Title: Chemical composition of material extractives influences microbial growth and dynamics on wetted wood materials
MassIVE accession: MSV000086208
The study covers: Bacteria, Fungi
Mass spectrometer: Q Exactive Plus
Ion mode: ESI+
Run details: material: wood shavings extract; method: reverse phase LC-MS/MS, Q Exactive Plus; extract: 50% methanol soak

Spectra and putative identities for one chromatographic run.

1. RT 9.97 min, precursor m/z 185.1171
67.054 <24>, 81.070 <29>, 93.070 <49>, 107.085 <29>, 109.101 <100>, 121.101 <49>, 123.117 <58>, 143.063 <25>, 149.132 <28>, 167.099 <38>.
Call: Composition C10H17O3+; not identified further.
Peak formulas, by exact mass: 67.054: C5H7+ loss of C5H10O3 | 81.070: C6H9+ loss of C4H8O3 | 93.070: C7H9+ loss of C3H8O3 | 107.085: C8H11+ loss of C2H6O3 | 109.101: C8H13+ loss of C2H4O3 | 121.101: C9H13+ loss of CH2O2 + H2O | 123.117: C9H15+ loss of CH2O3

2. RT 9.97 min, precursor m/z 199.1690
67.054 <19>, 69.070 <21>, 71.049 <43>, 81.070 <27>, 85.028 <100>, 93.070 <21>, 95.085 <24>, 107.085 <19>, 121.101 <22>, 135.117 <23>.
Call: C12H23O2+; most likely C12H22O2 as [M+H]+. No structure assigned.
Peak formulas, by exact mass: 67.054: C5H7+ loss of C7H16O2 | 69.070: C5H9+ loss of C7H14O2 | 71.049: C4H7O+ loss of C8H16O | 81.070: C6H9+ loss of C6H14O2 | 85.028: C4H5O2+ loss of C8H18 | 93.070: C7H9+ loss of C5H14O2 | 95.085: C7H11+ loss of C5H12O2 | 107.085: C8H11+ loss of C4H12O2 | 121.101: C9H13+ loss of C3H10O2 | 135.117: C10H15+ loss of C2H8O2

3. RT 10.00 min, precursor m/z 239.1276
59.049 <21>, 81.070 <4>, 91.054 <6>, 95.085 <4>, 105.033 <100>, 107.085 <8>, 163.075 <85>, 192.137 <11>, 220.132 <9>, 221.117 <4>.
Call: C13H19O4+; most likely C13H18O4 as [M+H]+. No structure assigned.
Peak formulas, by exact mass: 59.049: C3H7O+ loss of C10H12O3 | 91.054: C7H7+ loss of C6H12O4 | 105.033: C7H5O+ loss of C6H14O3 | 107.085: C8H11+ loss of C5H8O4 | 163.075: C10H11O2+ loss of C3H8O2
Chance of each structure for C13H18O4 [M+H]+: 10% 1-(2-hydroxypropoxy)propan-2-yl benzoate, CC(O)COCC(C)OC(=O)c1ccccc1 | 90% none of these

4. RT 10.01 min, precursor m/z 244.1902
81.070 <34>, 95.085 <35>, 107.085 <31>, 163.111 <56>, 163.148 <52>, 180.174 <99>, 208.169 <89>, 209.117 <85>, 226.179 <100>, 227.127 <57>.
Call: C13H26NO3+; most likely C13H25NO3 as [M+H]+. No structure assigned. Likely class: Fatty Acyls.
Peak formulas, by exact mass: 81.070: C6H9+ loss of C7H17NO3 | 95.085: C7H11+ loss of C6H15NO3 | 107.085: C8H11+ loss of C5H15NO3 | 163.111: C11H15O+ loss of C2H11NO2 | 163.148: C12H19+ loss of CH7NO3 | 180.174: C12H22N+ loss of CH2O2 + H2O | 208.169: C13H22NO+ loss of 2 H2O | 226.179: C13H24NO2+ loss of H2O
Chance of each structure for C13H25NO3 [M+H]+: 21% 13-amino-13-oxotridecanoic acid, NC(=O)CCCCCCCCCCCC(=O)O (in silico) | 79% none of these

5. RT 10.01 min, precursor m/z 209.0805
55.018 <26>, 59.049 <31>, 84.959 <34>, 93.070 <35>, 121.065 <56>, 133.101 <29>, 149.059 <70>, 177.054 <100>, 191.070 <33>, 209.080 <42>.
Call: Composition C11H13O4+; not identified further.
Peak formulas, by exact mass: 55.018: C3H3O+ loss of C8H10O3 | 59.049: C3H7O+ loss of C8H6O3 | 93.070: C7H9+ loss of C4H4O4 | 121.065: C8H9O+ loss of C3H4O3 | 149.059: C9H9O2+ loss of C2H4O2 | 177.054: C10H9O3+ loss of CH4O | 191.070: C11H11O3+ loss of H2O | 209.080: C11H13O4+ (precursor)

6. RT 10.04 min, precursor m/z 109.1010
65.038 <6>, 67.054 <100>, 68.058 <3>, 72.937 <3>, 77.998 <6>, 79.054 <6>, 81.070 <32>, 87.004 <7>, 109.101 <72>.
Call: Composition C8H13+; not identified further.
Peak formulas, by exact mass: 65.038: C5H5+ loss of C3H8 | 67.054: C5H7+ loss of C3H6 | 79.054: C6H7+ loss of C2H6 | 81.070: C6H9+ loss of C2H4 | 109.101: C8H13+ (precursor)

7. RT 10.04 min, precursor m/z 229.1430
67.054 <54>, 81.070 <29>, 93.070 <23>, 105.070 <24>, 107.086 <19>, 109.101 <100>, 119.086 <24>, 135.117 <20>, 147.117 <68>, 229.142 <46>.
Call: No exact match. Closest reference: Dodecanedioic acid, O=C(O)CCCCCCCCCCC(=O)O ([M+H]+ 231.1591), shifted by -2.0157 (-H2). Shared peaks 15, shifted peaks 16. So [M+H]+ of C12H20O4. Treat the relationship as a lead only.
Peak formulas, by exact mass: 67.054: C5H7+ loss of C7H14O4 | 81.070: C6H9+ loss of C6H12O4 | 93.070: C7H9+ loss of C5H12O4 | 105.070: C8H9+ loss of C4H12O4 | 107.086: C8H11+ loss of C4H10O4 | 109.101: C8H13+ loss of C4H8O4 | 119.086: C9H11+ loss of C3H10O4 | 135.117: C10H15+ loss of C2H6O4 | 147.117: C11H15+ loss of CH6O4 | 229.142: C12H21O4+ (precursor)

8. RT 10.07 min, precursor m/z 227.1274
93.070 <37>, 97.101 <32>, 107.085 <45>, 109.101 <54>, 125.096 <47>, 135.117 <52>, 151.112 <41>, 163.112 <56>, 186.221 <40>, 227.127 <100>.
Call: Composition C12H19O4+; not identified further. May be an in-source fragment.
Peak formulas, by exact mass: 93.070: C7H9+ loss of C5H10O4 | 97.101: C7H13+ loss of C5H6O4 | 107.085: C8H11+ loss of C4H8O4 | 109.101: C8H13+ loss of C4H6O4 | 125.096: C8H13O+ loss of C4H6O3 | 135.117: C10H15+ loss of C2H4O4 | 151.112: C10H15O+ loss of C2H4O3 | 163.112: C11H15O+ loss of CH2O2 + H2O | 227.127: C12H19O4+ (precursor)

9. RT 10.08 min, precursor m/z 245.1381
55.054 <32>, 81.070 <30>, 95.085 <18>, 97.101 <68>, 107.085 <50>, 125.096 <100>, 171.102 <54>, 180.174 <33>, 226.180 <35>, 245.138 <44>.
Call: Composition C12H21O5+; not identified further.
Peak formulas, by exact mass: 55.054: C4H7+ loss of C8H14O5 | 81.070: C6H9+ loss of C6H12O5 | 95.085: C7H11+ loss of C5H10O5 | 97.101: C7H13+ loss of C5H8O5 | 107.085: C8H11+ loss of C4H10O5 | 125.096: C8H13O+ loss of C4H8O4 | 171.102: C9H15O3+ loss of C3H6O2 | 245.138: C12H21O5+ (precursor)

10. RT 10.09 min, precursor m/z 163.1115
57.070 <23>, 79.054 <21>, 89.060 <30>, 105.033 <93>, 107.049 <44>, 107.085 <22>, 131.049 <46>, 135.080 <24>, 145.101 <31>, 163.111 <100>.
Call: Composition C11H15O+; not identified further.
Peak formulas, by exact mass: 57.070: C4H9+ loss of C7H6O | 79.054: C6H7+ loss of C5H8O | 105.033: C7H5O+ loss of C4H10 | 107.049: C7H7O+ loss of C4H8 | 107.085: C8H11+ loss of C3H4O | 135.080: C9H11O+ loss of C2H4 | 145.101: C11H13+ loss of H2O | 163.111: C11H15O+ (precursor)
Chance of each structure for C11H16O2 [M+H-H2O]+: 4% Dihydroactinidiolide, CC1(C)CCCC2(C)OC(=O)C=C12 | 4% 3-hydroxy-3,7-dimethyl-2,3a,4,7a-tetrahydro-1H-inden-5-one, CC1=CC(=O)CC2C1CCC2(C)O | 3% CCC(O)C=CC=CC=CC(C)=O (in silico) | 89% none of these

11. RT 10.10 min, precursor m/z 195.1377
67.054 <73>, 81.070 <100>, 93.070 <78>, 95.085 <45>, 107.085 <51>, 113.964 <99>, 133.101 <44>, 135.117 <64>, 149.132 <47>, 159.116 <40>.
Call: Composition C12H19O2+; not identified further.
Peak formulas, by exact mass: 67.054: C5H7+ loss of C7H12O2 | 81.070: C6H9+ loss of C6H10O2 | 93.070: C7H9+ loss of C5H10O2 | 95.085: C7H11+ loss of C5H8O2 | 107.085: C8H11+ loss of C4H8O2 | 133.101: C10H13+ loss of C2H6O2 | 135.117: C10H15+ loss of C2H4O2 | 149.132: C11H17+ loss of CH2O2 | 159.116: C12H15+ loss of 2 H2O

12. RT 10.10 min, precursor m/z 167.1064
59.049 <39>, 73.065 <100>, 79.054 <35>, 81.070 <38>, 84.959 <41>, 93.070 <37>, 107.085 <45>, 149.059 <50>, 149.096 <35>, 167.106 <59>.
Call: Composition C10H15O2+; not identified further.
Peak formulas, by exact mass: 59.049: C3H7O+ loss of C7H8O | 73.065: C4H9O+ loss of C6H6O | 79.054: C6H7+ loss of C4H8O2 | 81.070: C6H9+ loss of C4H6O2 | 93.070: C7H9+ loss of C3H6O2 | 107.085: C8H11+ loss of C2H4O2 | 149.096: C10H13O+ loss of H2O | 167.106: C10H15O2+ (precursor)

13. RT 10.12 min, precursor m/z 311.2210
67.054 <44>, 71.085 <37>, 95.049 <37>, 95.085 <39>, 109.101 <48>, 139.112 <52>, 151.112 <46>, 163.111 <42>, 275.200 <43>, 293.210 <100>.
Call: Composition C18H31O4+; not identified further.
Peak formulas, by exact mass: 67.054: C5H7+ | 71.085: C5H11+ | 95.049: C6H7O+ | 95.085: C7H11+ | 109.101: C8H13+ | 139.112: C9H15O+ loss of C9H16O3 | 151.112: C10H15O+ loss of C8H16O3 | 163.111: C11H15O+ loss of C7H16O3 | 275.200: C18H27O2+ loss of 2 H2O | 293.210: C18H29O3+ loss of H2O

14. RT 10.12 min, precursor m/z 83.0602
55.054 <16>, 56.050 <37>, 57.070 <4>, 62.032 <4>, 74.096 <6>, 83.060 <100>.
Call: C4H7N2+; most likely C4H6N2 as [M+H]+. No structure assigned.
Peak formulas, by exact mass: 56.050: C3H6N+ loss of HCN | 83.060: C4H7N2+ (precursor)
Chance of each structure for C4H6N2 [M+H]+: 38% Fomepizole, Cc1cn[nH]c1 | 7% 4-methylimidazole, Cc1cnc[nH]1 | 55% none of these

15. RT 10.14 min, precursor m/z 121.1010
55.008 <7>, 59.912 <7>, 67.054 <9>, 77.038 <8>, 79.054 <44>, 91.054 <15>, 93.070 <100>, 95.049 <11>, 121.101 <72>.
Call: Composition C9H13+; not identified further.
Peak formulas, by exact mass: 67.054: C5H7+ loss of C4H6 | 77.038: C6H5+ loss of C3H8 | 79.054: C6H7+ loss of C3H6 | 91.054: C7H7+ loss of C2H6 | 93.070: C7H9+ loss of C2H4 | 121.101: C9H13+ (precursor)

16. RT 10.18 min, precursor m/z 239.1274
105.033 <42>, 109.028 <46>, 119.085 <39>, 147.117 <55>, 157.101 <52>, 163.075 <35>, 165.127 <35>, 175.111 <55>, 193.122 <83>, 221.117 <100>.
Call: C13H19O4+; most likely C13H18O4 as [M+H]+. No structure assigned.
Peak formulas, by exact mass: 105.033: C7H5O+ loss of C6H14O3 | 109.028: C6H5O2+ loss of C7H14O2 | 119.085: C9H11+ loss of C4H8O4 | 147.117: C11H15+ loss of C2H4O4 | 157.101: C12H13+ loss of CH6O4 | 163.075: C10H11O2+ loss of C3H8O2 | 165.127: C11H17O+ loss of C2H2O3 | 175.111: C12H15O+ loss of CH2O2 + H2O | 193.122: C12H17O2+ loss of CH2O2 | 221.117: C13H17O3+ loss of H2O
Chance of each structure for C13H18O4 [M+H]+: 4% CC12CCC(=O)C(CCC(=O)O)C1CCC2=O | 4% 5,6-diethylbicyclo[2.2.1]hept-5-ene-2,3-dicarboxylic acid, CCC1=C(CC)C2CC1C(C(=O)O)C2C(=O)O | 4% Sporothriolide, C=C1C(=O)OC2C(CCCCCC)OC(=O)C12 | 4% CCCCC=CC1=C(CO)C(O)C2OC2C1=O | 3% 2-(2-hexyl-5-oxo-2H-furan-4-yl)prop-2-enoic acid, C=C(C(=O)O)C1=CC(CCCCCC)OC1=O | 81% none of these

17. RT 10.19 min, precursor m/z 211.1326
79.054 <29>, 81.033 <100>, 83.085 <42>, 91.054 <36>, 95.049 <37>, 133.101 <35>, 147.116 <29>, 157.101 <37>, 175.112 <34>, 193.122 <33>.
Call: Composition C12H19O3+; not identified further.
Peak formulas, by exact mass: 79.054: C6H7+ loss of C6H12O3 | 81.033: C5H5O+ loss of C7H14O2 | 83.085: C6H11+ loss of C6H8O3 | 91.054: C7H7+ loss of C5H12O3 | 95.049: C6H7O+ loss of C6H12O2 | 133.101: C10H13+ loss of C2H6O3 | 147.116: C11H15+ loss of CH2O2 + H2O | 157.101: C12H13+ loss of 3 H2O | 175.112: C12H15O+ loss of 2 H2O | 193.122: C12H17O2+ loss of H2O

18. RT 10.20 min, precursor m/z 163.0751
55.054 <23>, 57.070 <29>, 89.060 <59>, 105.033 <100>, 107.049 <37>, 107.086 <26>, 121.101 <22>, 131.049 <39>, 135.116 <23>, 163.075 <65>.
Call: Composition C10H11O2+; not identified further.
Peak formulas, by exact mass: 55.054: C4H7+ loss of C6H4O2 | 105.033: C7H5O+ loss of C3H6O | 107.049: C7H7O+ loss of C3H4O | 107.086: C8H11+ loss of C2O2 | 131.049: C9H7O+ loss of CH4O | 163.075: C10H11O2+ (precursor)

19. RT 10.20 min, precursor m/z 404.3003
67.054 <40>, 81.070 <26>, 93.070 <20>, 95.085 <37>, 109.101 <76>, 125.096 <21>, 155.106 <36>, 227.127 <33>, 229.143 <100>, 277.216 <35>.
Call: C21H42NO6+; most likely C21H38O6 as [M+NH4]+. No structure assigned.
Peak formulas, by exact mass: 67.054: C5H7+ | 81.070: C6H9+ | 93.070: C7H9+ | 95.085: C7H11+ | 109.101: C8H13+ | 125.096: C8H13O+ | 155.106: C9H15O2+ | 229.143: C12H21O4+ loss of C9H21NO2 | 277.216: C18H29O2+ loss of C3H13NO4

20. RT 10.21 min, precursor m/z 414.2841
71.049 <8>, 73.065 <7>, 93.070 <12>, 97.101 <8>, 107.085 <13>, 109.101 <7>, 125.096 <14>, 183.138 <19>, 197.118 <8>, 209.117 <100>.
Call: C22H40NO6+; most likely C22H36O6 as [M+NH4]+. No structure assigned.
Peak formulas, by exact mass: 71.049: C4H7O+ | 73.065: C4H9O+ | 93.070: C7H9+ | 97.101: C7H13+ | 107.085: C8H11+ | 109.101: C8H13+ | 125.096: C8H13O+ | 183.138: C11H19O2+ | 197.118: C11H17O3+ | 209.117: C12H17O3+

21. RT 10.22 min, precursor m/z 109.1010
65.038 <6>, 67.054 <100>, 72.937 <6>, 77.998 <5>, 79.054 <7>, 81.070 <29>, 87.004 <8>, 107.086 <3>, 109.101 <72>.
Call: Composition C8H13+; not identified further.
Peak formulas, by exact mass: 65.038: C5H5+ loss of C3H8 | 67.054: C5H7+ loss of C3H6 | 79.054: C6H7+ loss of C2H6 | 81.070: C6H9+ loss of C2H4 | 109.101: C8H13+ (precursor)

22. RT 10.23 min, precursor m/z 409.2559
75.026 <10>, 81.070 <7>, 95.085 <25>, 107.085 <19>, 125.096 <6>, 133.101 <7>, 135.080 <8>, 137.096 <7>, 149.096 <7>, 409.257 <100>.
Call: C21H38NaO6+; most likely C21H38O6 as [M+Na]+. No structure assigned. This ion alone may not settle the call.
Peak formulas, by exact mass: 81.070: C6H9+ | 95.085: C7H11+ | 107.085: C8H11+ | 125.096: C8H13O+ | 133.101: C10H13+ | 135.080: C9H11O+ | 137.096: C9H13O+ | 149.096: C10H13O+ | 409.257: C21H38NaO6+ (precursor)

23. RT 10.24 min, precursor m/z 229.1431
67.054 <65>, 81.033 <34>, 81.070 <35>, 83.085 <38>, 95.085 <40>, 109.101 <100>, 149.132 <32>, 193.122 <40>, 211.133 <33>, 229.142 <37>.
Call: Composition C12H21O4+; not identified further. May be an in-source fragment of 19.
Peak formulas, by exact mass: 67.054: C5H7+ loss of C7H14O4 | 81.033: C5H5O+ loss of C7H16O3 | 81.070: C6H9+ loss of C6H12O4 | 83.085: C6H11+ loss of C6H10O4 | 95.085: C7H11+ loss of C5H10O4 | 109.101: C8H13+ loss of C4H8O4 | 149.132: C11H17+ loss of CH4O4 | 193.122: C12H17O2+ loss of 2 H2O | 211.133: C12H19O3+ loss of H2O | 229.142: C12H21O4+ (precursor)

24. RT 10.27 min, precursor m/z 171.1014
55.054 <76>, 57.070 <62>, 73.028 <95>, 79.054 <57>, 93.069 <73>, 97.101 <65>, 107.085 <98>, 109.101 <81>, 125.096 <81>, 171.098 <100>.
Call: Composition C9H15O3+; not identified further.
Peak formulas, by exact mass: 55.054: C4H7+ loss of C5H8O3 | 57.070: C4H9+ loss of C5H6O3 | 73.028: C3H5O2+ loss of C6H10O | 79.054: C6H7+ loss of C3H8O3 | 93.069: C7H9+ loss of C2H6O3 | 97.101: C7H13+ loss of C2H2O3 | 107.085: C8H11+ loss of CH2O2 + H2O | 109.101: C8H13+ loss of CH2O3 | 125.096: C8H13O+ loss of CH2O2

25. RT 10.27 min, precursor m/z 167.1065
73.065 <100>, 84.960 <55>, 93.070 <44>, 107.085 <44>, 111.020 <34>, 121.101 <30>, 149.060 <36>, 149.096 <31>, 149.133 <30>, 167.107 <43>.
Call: Composition C10H15O2+; not identified further.
Peak formulas, by exact mass: 73.065: C4H9O+ loss of C6H6O | 93.070: C7H9+ loss of C3H6O2 | 107.085: C8H11+ loss of C2H4O2 | 121.101: C9H13+ loss of CH2O2 | 149.096: C10H13O+ loss of H2O | 167.107: C10H15O2+ (precursor)

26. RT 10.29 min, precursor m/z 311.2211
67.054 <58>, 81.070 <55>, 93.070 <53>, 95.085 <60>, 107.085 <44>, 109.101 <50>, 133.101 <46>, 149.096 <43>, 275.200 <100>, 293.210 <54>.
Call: Composition C18H31O4+; not identified further.
Peak formulas, by exact mass: 67.054: C5H7+ | 81.070: C6H9+ | 93.070: C7H9+ | 95.085: C7H11+ | 107.085: C8H11+ | 109.101: C8H13+ | 133.101: C10H13+ loss of C8H18O4 | 149.096: C10H13O+ loss of C8H18O3 | 275.200: C18H27O2+ loss of 2 H2O | 293.210: C18H29O3+ loss of H2O

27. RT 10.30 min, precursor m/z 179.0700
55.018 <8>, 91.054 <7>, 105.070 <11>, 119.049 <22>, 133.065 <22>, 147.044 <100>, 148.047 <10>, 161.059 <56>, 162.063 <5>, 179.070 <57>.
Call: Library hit: Coniferyl aldehyde; C10H10O3; [M+H]+; c1cc(O)c(OC)cc1C=CC=O. No standard was run, so an isomer is possible. Class: Phenols.
Peak formulas, by exact mass: 55.018: C3H3O+ loss of C7H8O2 | 91.054: C7H7+ benzyl/tropylium | 105.070: C8H9+ loss of C2H2O3 | 119.049: C8H7O+ loss of C2H4O2 | 133.065: C9H9O+ loss of CH2O2 | 147.044: C9H7O2+ coumaroyl acylium | 161.059: C10H9O2+ loss of H2O | 179.070: C10H11O3+ (precursor)

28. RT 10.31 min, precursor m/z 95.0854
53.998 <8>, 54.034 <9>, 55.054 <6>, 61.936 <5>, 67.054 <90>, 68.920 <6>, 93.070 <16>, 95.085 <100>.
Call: Composition C7H11+; not identified further.
Peak formulas, by exact mass: 55.054: C4H7+ loss of C3H4 | 67.054: C5H7+ loss of C2H4 | 95.085: C7H11+ (precursor)

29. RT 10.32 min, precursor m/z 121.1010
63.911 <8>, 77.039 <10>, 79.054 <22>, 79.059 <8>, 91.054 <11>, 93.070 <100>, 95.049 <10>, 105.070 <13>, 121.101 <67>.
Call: Composition C9H13+; not identified further.
Peak formulas, by exact mass: 77.039: C6H5+ loss of C3H8 | 79.054: C6H7+ loss of C3H6 | 91.054: C7H7+ loss of C2H6 | 93.070: C7H9+ loss of C2H4 | 105.070: C8H9+ loss of CH4 | 121.101: C9H13+ (precursor)

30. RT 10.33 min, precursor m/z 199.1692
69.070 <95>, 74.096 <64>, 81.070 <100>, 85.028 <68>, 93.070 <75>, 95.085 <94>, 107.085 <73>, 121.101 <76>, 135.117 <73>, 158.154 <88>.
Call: C12H23O2+; most likely C12H22O2 as [M+H]+. No structure assigned.
Peak formulas, by exact mass: 69.070: C5H9+ loss of C7H14O2 | 81.070: C6H9+ loss of C6H14O2 | 85.028: C4H5O2+ loss of C8H18 | 93.070: C7H9+ loss of C5H14O2 | 95.085: C7H11+ loss of C5H12O2 | 107.085: C8H11+ loss of C4H12O2 | 121.101: C9H13+ loss of C3H10O2 | 135.117: C10H15+ loss of C2H8O2
